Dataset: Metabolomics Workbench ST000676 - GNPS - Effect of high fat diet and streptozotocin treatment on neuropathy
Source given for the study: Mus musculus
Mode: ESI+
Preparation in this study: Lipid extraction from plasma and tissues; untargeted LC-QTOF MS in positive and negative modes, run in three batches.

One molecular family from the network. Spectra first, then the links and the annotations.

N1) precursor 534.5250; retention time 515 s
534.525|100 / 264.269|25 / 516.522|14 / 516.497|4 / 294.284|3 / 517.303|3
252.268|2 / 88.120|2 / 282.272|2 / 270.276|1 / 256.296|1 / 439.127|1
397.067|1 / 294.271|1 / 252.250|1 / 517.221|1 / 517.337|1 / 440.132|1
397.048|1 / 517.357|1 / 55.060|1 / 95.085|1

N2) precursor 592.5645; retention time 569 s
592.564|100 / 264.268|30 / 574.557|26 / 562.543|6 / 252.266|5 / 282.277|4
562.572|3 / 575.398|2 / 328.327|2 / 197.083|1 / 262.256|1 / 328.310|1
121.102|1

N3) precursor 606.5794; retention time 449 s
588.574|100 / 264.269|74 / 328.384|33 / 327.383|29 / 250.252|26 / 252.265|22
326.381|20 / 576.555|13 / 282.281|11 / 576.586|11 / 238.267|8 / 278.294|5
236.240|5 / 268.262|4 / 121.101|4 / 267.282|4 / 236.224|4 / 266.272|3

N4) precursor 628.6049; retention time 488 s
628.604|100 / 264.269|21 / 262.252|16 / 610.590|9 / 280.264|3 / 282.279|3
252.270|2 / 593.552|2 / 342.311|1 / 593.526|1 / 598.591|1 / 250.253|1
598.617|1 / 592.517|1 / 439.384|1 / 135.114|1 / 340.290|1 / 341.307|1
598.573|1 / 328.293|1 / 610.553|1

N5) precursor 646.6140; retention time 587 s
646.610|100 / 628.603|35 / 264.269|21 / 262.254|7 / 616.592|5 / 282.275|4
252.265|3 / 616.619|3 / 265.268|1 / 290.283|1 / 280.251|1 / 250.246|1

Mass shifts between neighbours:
N5 - N2: 54.049 (+C4H6)
N5 - N4: 18.009 (+H2O)
N5 - N3: 40.035 (+C3H4)
N2 - N1: 58.039 (+C3H6O)

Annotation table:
N5: Main product ions: 628.603 C42H78NO2+, 264.269 C18H34N+, 262.254 C18H32N+. Likely formula C42H79NO3 ([M+H]+, ion C42H80NO3+). Class: Sphingolipids. Confidence 0.97.
N2: Level 3: Cer 18:1;O2/20:1 | C38H73NO3 | [M+H]+.
N4: Composition C42H78NO2+; not identified further.
N3: Lipid: Cer 39:2;O2 (C39H75NO3, [M+H]+).
N1: ceramide; Cer 18:1;O2/17:0; C35H69NO3; [M+H-H2O]+.
